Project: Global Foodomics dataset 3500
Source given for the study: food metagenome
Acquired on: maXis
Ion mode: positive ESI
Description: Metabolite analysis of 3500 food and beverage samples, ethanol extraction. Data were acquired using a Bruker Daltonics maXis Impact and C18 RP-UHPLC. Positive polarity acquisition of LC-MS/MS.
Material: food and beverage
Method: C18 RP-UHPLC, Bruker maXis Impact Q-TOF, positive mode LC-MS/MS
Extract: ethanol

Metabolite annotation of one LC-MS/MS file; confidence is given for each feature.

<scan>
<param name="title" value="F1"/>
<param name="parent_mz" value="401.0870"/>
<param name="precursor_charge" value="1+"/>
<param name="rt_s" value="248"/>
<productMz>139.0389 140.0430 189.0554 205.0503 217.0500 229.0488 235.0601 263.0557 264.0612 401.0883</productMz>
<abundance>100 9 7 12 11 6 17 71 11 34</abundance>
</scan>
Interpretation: Likely formula C20H16O9 ([M+H]+, ion C20H17O9+). Class: Flavonoids. Estimated probability 0.92.
Assigned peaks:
- 401.0883 precursor
- 263.0557 C13H11O6+ (loss of C7H6O3)
- 235.0601 C12H11O5+ (loss of C8H6O4)
- 229.0488 C13H9O4+ (loss of C7H8O5)
- 217.0500 C12H9O4+ (loss of C8H8O5)
- 205.0503 C11H9O4+ (loss of C9H8O5)
- 189.0554 C11H9O3+
- 139.0389 C7H7O3+
Candidates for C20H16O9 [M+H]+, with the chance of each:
- Theaflagallin, O=c1cc(C2Oc3cc(O)cc(O)c3CC2O)cc2cc(O)c(O)c(O)c2c1O: 0.38
- O=c1ccc2c(C3Oc4cc(O)cc(O)c4CC3O)cc(O)c(O)c2c(O)c1O: 0.32
- not listed: 0.30

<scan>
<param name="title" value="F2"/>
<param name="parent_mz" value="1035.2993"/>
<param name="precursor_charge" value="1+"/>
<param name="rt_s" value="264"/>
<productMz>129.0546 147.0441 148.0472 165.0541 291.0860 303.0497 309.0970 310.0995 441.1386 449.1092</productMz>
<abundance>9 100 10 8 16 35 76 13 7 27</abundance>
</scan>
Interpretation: Ion formula C47H55O26+; adduct and structure open. Class: Flavonoids. Estimated probability 0.98.
Assigned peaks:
- 449.1092 C21H21O11+
- 441.1386 C20H25O11+
- 309.0970 C15H17O7+
- 303.0497 C15H11O7+
- 291.0860 C15H15O6+
- 165.0541 C9H9O3+
- 147.0441 C9H7O2+
- 129.0546 C6H9O3+

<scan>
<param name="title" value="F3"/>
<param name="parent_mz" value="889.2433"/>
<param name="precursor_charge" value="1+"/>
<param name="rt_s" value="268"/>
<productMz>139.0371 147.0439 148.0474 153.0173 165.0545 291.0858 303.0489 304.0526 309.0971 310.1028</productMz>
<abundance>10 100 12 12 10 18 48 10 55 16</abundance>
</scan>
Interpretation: Ion formula C41H45O22+; adduct and structure open. Class: Flavonoids. Estimated probability 1.00.
Assigned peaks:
- 309.0971 C15H17O7+
- 291.0858 C15H15O6+
- 165.0545 C9H9O3+
- 147.0439 C9H7O2+

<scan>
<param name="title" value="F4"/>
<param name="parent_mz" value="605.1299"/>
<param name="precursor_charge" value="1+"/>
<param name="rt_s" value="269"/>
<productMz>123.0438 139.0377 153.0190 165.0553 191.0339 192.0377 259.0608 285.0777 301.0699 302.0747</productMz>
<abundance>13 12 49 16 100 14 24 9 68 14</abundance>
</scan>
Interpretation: Likely formula C31H24O13 ([M+H]+, ion C31H25O13+). Class: Flavonoids. Estimated probability 0.99.
Assigned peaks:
- 301.0699 C16H13O6+
- 259.0608 C14H11O5+
- 191.0339 C10H7O4+
- 165.0553 C9H9O3+
- 153.0190 C7H5O4+
- 123.0438 C7H7O2+
Candidates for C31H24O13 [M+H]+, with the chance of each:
- O=C1CC(c2ccc(O)c(O)c2)c2c(cc(O)c3c2OC(c2ccc(O)c(O)c2)C(OC(=O)c2cc(O)c(O)c(O)c2)C3)O1 (in silico): 0.13
- O=C1CC(c2ccc(O)c(O)c2)c2c(O)cc3c(c2O1)CC(OC(=O)c1cc(O)c(O)c(O)c1)C(c1ccc(O)c(O)c1)O3 (in silico): 0.04
- not listed: 0.83

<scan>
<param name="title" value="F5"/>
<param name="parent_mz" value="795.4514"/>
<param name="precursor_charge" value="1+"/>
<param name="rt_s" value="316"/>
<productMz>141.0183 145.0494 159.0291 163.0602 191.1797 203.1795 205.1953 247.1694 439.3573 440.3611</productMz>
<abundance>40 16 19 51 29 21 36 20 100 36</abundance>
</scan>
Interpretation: [M+H]+ of C42H66O14: Zingibroside R1, CC1(C)CCC2(C(=O)O)CCC3(C)C(=CCC4C5(C)CCC(OC6OC(C(=O)O)C(O)C(O)C6OC6OC(CO)C(O)C(O)C6O)C(C)(C)C5CCC43C)C2C1, or an isomer much like it. Class: Prenol lipids. Estimated probability 0.95.
Assigned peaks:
- 439.3573 C30H47O2+
- 247.1694 C16H23O2+
- 205.1953 C15H25+
- 203.1795 C15H23+
- 191.1797 C14H23+
- 163.0602 C6H11O5+
- 159.0291 C6H7O5+
- 145.0494 C6H9O4+
- 141.0183 C6H5O4+
Candidates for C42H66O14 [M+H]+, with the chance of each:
- Zingibroside R1, CC1(C)CCC2(C(=O)O)CCC3(C)C(=CCC4C5(C)CCC(OC6OC(C(=O)O)C(O)C(O)C6OC6OC(CO)C(O)C(O)C6O)C(C)(C)C5CCC43C)C2C1: 0.18
- CC1(C)CCC2(C(=O)O)CCC3(C)C(=CCC4C5(C)CCC(OC6OC(C(=O)O)C(O)C(OC7OC(CO)C(O)C(O)C7O)C6O)C(C)(C)C5CCC43C)C2C1: 0.10
- Calendulaglycoside E, CC1(C)CCC2(C(=O)O)CCC3(C)C(=CCC4C5(C)CCC(OC6OC(C(=O)O)C(OC7OC(CO)C(O)C(O)C7O)C(O)C6O)C(C)(C)C5CCC43C)C2C1: 0.08
- CC1CCC2(C(=O)OC3OC(CO)C(O)C(O)C3O)CCC3(C)C(=CCC4C5(C)CCC(OC6OC(C(=O)O)C(O)C(O)C6O)C(C)(C)C5CCC43C)C2C1C: 0.06
- not listed: 0.58

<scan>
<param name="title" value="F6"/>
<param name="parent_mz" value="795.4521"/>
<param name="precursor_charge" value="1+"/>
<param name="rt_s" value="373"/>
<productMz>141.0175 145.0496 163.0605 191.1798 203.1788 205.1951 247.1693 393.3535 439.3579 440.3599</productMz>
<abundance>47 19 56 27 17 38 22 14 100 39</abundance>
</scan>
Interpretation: [M+H]+ of C42H66O14: Zingibroside R1, CC1(C)CCC2(C(=O)O)CCC3(C)C(=CCC4C5(C)CCC(OC6OC(C(=O)O)C(O)C(O)C6OC6OC(CO)C(O)C(O)C6O)C(C)(C)C5CCC43C)C2C1, or an isomer much like it. Estimated probability 0.95.
Assigned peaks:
- 439.3579 C30H47O2+
- 247.1693 C16H23O2+
- 205.1951 C15H25+
- 203.1788 C15H23+
- 191.1798 C14H23+
- 163.0605 C6H11O5+
- 145.0496 C6H9O4+
- 141.0175 C6H5O4+
Candidates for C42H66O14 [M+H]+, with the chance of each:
- Zingibroside R1, CC1(C)CCC2(C(=O)O)CCC3(C)C(=CCC4C5(C)CCC(OC6OC(C(=O)O)C(O)C(O)C6OC6OC(CO)C(O)C(O)C6O)C(C)(C)C5CCC43C)C2C1: 0.18
- CC1(C)CCC2(C(=O)O)CCC3(C)C(=CCC4C5(C)CCC(OC6OC(C(=O)O)C(O)C(OC7OC(CO)C(O)C(O)C7O)C6O)C(C)(C)C5CCC43C)C2C1: 0.10
- Calendulaglycoside E, CC1(C)CCC2(C(=O)O)CCC3(C)C(=CCC4C5(C)CCC(OC6OC(C(=O)O)C(OC7OC(CO)C(O)C(O)C7O)C(O)C6O)C(C)(C)C5CCC43C)C2C1: 0.08
- CC1CCC2(C(=O)OC3OC(CO)C(O)C(O)C3O)CCC3(C)C(=CCC4C5(C)CCC(OC6OC(C(=O)O)C(O)C(O)C6O)C(C)(C)C5CCC43C)C2C1C: 0.06
- not listed: 0.58

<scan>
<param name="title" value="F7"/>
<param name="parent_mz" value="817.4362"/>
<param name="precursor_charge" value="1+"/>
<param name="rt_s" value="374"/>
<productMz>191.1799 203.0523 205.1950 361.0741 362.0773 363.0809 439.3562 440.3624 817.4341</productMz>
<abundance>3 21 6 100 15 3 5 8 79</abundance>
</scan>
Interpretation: C42H66O14, [M+Na]+: Olean-12-en-28-oic acid, 3-[(3-O-beta-D-glucopyranosyl-beta-D-glucopyranuronosyl)oxy]-, (3beta)- or an isomer (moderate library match). O=C(O)C1OC(OC2CCC3(C)C(CCC4(C)C3CC=C3C5CC(C)(C)CCC5(C(=O)O)CCC34C)C2(C)C)C(O)C(OC2OC(CO)C(O)C(O)C2O)C1O.
Assigned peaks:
- 817.4341 precursor
- 361.0741 C12H18NaO11+
- 203.0523 C6H12NaO6+

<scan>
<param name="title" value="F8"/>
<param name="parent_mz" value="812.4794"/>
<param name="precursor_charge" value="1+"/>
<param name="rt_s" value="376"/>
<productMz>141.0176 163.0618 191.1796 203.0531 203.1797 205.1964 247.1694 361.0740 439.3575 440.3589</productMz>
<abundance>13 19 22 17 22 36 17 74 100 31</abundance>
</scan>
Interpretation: Ion formula C42H70NO14+; adduct and structure open. Class: Prenol lipids. Estimated probability 1.00.
Assigned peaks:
- 439.3575 C30H47O2+
- 247.1694 C16H23O2+
- 203.1797 C15H23+
- 191.1796 C14H23+
- 141.0176 C6H5O4+

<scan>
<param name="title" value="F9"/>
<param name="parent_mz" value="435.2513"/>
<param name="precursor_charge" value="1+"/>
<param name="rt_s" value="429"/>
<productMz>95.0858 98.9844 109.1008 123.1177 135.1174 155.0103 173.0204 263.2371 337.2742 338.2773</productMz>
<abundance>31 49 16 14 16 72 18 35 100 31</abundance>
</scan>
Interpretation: Likely formula C21H39O7P ([M+H]+, ion C21H40O7P+). Class: Glycerophospholipids. Estimated probability 0.92.
Assigned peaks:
- 337.2742 C21H37O3+ (loss of H3PO4)
- 263.2371 C18H31O+ (loss of C3H9O6P)
- 173.0204 C3H10O6P+
- 155.0103 C3H8O5P+
- 135.1174 C10H15+
- 123.1177 C9H15+
- 109.1008 C8H13+
- 98.9844 H4O4P+
- 95.0858 C7H11+

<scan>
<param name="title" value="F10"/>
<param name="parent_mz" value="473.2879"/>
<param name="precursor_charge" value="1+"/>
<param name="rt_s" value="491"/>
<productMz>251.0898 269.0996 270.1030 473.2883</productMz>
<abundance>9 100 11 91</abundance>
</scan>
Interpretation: Likely formula C26H42O6 ([M+Na]+, ion C26H42NaO6+). Estimated probability 0.97.
Assigned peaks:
- 473.2883 precursor
- 269.0996 C11H18NaO6+
- 251.0898 C11H16NaO5+

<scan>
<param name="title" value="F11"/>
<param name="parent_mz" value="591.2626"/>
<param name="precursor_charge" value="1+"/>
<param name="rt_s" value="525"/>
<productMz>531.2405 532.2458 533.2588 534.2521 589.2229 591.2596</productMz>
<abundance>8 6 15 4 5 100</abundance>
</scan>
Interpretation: Ion formula C25H44NaO14+; adduct and structure open. Estimated probability 0.91.
Assigned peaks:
- 591.2596 precursor
- 531.2405 C23H40NaO12+ (loss of C2H4O2)
